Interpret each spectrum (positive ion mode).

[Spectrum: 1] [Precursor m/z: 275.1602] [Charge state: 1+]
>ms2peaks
83.069 (520)
83.087 (723)
84.044 (2134) (C4H6NO+)
101.073 (490)
111.081 (1901) (C7H11O+)
129.067 (496)
130.050 (10000) (C5H8NO3+)
147.077 (1954) (C5H11N2O3+)
-> Ion C12H23N2O5+, likely [M+H]+ of C12H22N2O5; structure open. Class: Carboxylic acids and derivatives. Confidence 0.99. tR 1.6 min.

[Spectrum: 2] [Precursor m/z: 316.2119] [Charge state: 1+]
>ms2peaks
81.069 (681)
84.079 (567)
102.092 (10000) (C5H12NO+)
115.038 (626)
123.117 (4849) (C9H15+)
128.109 (656)
149.057 (372)
184.169 (389)
316.209 (1637) (precursor)
-> Ion C16H30NO5+, likely [M+H]+ of C16H29NO5; structure open. Confidence 0.91. tR 2.4 min.
Candidates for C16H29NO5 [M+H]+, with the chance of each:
  COC(=O)CCC(=O)OCCN1C(C)(C)CC(O)CC1(C)C: 0.11
  CC1(C)CC(OC(=O)CCCC(=O)O)CC(C)(C)N1CCO (in silico): 0.03
  COC(=O)CCC(=O)OC1CC(C)(C)N(CCO)C(C)(C)C1 (in silico): 0.03
  none of these: 0.83

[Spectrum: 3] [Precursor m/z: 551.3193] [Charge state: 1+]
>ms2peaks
70.068 (507)
98.059 (613)
183.151 (3303)
198.123 (908) (C9H16N3O2+)
211.143 (4131)
212.142 (607)
226.118 (6221) (C10H16N3O3+)
227.116 (1145)
305.164 (682)
323.173 (2303)
324.156 (1001) (C15H22N3O5+)
325.219 (482) (C11H29N6O5+)
341.182 (3918) (C15H25N4O5+)
342.191 (851)
408.273 (1058)
436.260 (1357) (C24H32N6O2+•)
438.237 (10000)
439.238 (2874)
440.240 (657)
551.317 (2798) (precursor)
-> Ion C26H43N6O7+, likely [M+H]+ of C26H42N6O7; structure open. Class: Polypeptides. Confidence 0.97. tR 2.5 min.
Candidates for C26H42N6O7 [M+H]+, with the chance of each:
  CCC(C)C(N)C(=O)N1CCCC1C(=O)N1CCCC1C(=O)NC(CCC(N)=O)C(=O)N1CCCC1C(=O)O (in silico): 0.08
  CC(C)CC(N)C(=O)N1CCCC1C(=O)N1CCCC1C(=O)NC(CCC(N)=O)C(=O)N1CCCC1C(=O)O (in silico): 0.04
  none of these: 0.88

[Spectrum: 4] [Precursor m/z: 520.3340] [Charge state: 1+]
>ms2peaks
70.065 (2266)
86.099 (2036)
89.060 (7847) (C4H9O2+)
110.072 (2561)
116.073 (1626)
133.085 (10000) (C6H13O3+)
136.076 (1987)
177.115 (4089) (C11H15NO+•)
213.127 (4910) (C15H17O+)
214.126 (1313)
221.135 (1395)
299.133 (1331)
324.654 (1871)
408.199 (2299)
436.198 (2610)
503.310 (2233)
-> Ion formula C22H50NO12+; adduct and structure open. Confidence 0.96. tR 3.2 min.

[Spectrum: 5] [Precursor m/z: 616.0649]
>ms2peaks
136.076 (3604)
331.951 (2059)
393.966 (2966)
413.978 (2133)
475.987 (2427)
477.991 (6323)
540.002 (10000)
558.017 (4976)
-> Not annotated. tR 3.7 min.

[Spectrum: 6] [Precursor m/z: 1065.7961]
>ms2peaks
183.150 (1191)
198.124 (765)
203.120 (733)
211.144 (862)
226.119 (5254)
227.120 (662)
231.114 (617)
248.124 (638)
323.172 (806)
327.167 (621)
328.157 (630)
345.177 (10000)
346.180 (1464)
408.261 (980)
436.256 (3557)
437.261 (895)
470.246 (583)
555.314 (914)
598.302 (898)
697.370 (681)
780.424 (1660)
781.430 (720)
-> Unknown. tR 5.0 min.

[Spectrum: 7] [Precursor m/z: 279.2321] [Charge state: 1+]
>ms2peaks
67.055 (1339) (C5H7+)
79.054 (902) (C6H7+)
81.070 (8037) (C6H9+)
93.070 (1031) (C7H9+)
95.085 (10000) (C7H11+)
105.070 (870) (C8H9+)
107.085 (1108) (C8H11+)
109.101 (4998) (C8H13+)
110.105 (549)
121.100 (1384)
123.117 (2448) (C9H15+)
131.086 (1147) (C10H11+)
133.102 (738) (C10H13+)
135.117 (1014) (C10H15+)
137.132 (955) (C10H17+)
145.103 (1088)
147.116 (1105) (C11H15+)
149.130 (552)
159.116 (609)
173.128 (1102)
243.210 (640) (C18H27+ loss of 2 H2O)
279.232 (1381) (precursor)
-> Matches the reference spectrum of FA 18:3: C18H30O2, ion [M+H]+. tR 7.7 min.

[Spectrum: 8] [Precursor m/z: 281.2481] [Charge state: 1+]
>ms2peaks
81.070 (5273) (C6H9+)
83.086 (4402) (C6H11+)
91.054 (2576) (C7H7+)
93.070 (3987) (C7H9+)
95.086 (10000) (C7H11+)
97.064 (2568) (C6H9O+)
97.101 (5190) (C7H13+)
105.070 (4387) (C8H9+)
107.085 (4675) (C8H11+)
109.100 (6226) (C8H13+)
119.085 (7495) (C9H11+)
121.101 (5708) (C9H13+)
123.116 (4050)
133.101 (9097) (C10H13+)
135.117 (4766) (C10H15+)
137.096 (3279) (C9H13O+)
147.116 (7773) (C11H15+)
149.132 (3423) (C11H17+)
161.133 (4883)
163.147 (2520) (C12H19+)
175.148 (3037)
245.227 (3223) (C18H29+ loss of 2 H2O)
-> Ion formula C18H33O2+; adduct and structure open. Class: Fatty Acyls. Confidence 1.00. tR 8.1 min.

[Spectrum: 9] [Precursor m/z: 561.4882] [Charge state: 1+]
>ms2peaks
81.070 (2322) (C6H9+)
83.086 (2886) (C6H11+)
95.086 (2600) (C7H11+)
97.100 (3447)
109.102 (2561) (C8H13+)
111.117 (3672) (C8H15+)
119.085 (2720) (C9H11+)
121.102 (1981) (C9H13+)
123.118 (2209)
133.101 (4048) (C10H13+)
147.117 (3528) (C11H15+)
149.133 (2554) (C11H17+)
151.112 (2006) (C10H15O+)
161.132 (2939) (C12H17+)
163.149 (3577) (C12H19+)
175.149 (3115) (C13H19+)
179.142 (2329) (C12H19O+)
189.164 (2173) (C14H21+)
245.228 (6123) (C18H29+)
263.236 (10000) (C18H31O+)
543.474 (1946)
561.487 (6738) (precursor)
-> Ion formula C36H65O4+; adduct and structure open. Confidence 1.00. tR 8.1 min.

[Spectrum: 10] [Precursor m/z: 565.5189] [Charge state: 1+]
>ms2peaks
83.086 (1064) (C6H11+)
95.086 (1979) (C7H11+)
97.063 (1211)
97.100 (1543)
109.102 (1338) (C8H13+)
111.119 (964)
121.101 (2275) (C9H13+)
123.117 (968) (C9H15+)
125.095 (1511)
135.117 (2742) (C10H15+)
139.112 (1484) (C9H15O+)
149.133 (1593) (C11H17+)
163.149 (1975) (C12H19+)
167.142 (968)
177.164 (1268) (C13H21+)
181.161 (1006)
247.242 (5400) (C18H31+)
248.242 (1373)
265.253 (10000) (C18H33O+)
266.255 (2656)
283.264 (1265) (C18H35O2+)
529.499 (1238) (C36H65O2+ loss of 2 H2O)
-> Ion formula C36H69O4+; adduct and structure open. Class: Fatty Acyls. Confidence 1.00. tR 8.6 min.

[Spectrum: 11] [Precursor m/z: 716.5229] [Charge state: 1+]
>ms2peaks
95.088 (304)
184.074 (2285) (C5H15NO4P+)
239.239 (482)
263.234 (479)
306.276 (347)
307.283 (403)
313.279 (509)
337.272 (535)
575.503 (10000) (C37H67O4+)
576.509 (4978)
577.509 (2239)
578.539 (337)
-> Ion formula C39H75NO8P+; adduct and structure open. Confidence 1.00. tR 9.0 min.

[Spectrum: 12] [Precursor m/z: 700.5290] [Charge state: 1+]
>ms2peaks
95.086 (407) (C7H11+)
97.066 (374)
109.100 (515)
135.116 (556) (C10H15+)
184.074 (4958) (C5H15NO4P+)
263.237 (585) (C18H31O+)
265.251 (330)
266.285 (528) (C18H36N+)
279.268 (1213) (C19H35O+)
306.278 (477) (C20H36NO+)
313.273 (1041) (C19H37O3+)
337.274 (10000) (C21H37O3+)
338.279 (1921)
339.289 (3928) (C21H39O3+)
340.295 (618)
364.260 (2419) (C18H39NO4P+)
365.261 (649)
438.299 (384)
559.510 (582) (C37H67O3+)
561.525 (611) (C37H69O3+)
-> Ion formula C39H75NO7P+; adduct and structure open. Confidence 1.00. tR 9.7 min.

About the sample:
Species: Homo sapiens
Mass spectrometer: maXis
Preparation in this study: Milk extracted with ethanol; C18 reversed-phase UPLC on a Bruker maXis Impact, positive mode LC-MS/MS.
Study design: Human breast milk from mothers of late preterm infants was profiled by untargeted metabolomics.
Run details: clinical group: healthy; extract: ethanol; material: breast milk; method: C18 RP-UPLC, positive mode, Bruker maXis Impact
Tags: SEED, untargeted metabolomics, human breast milk
Accession: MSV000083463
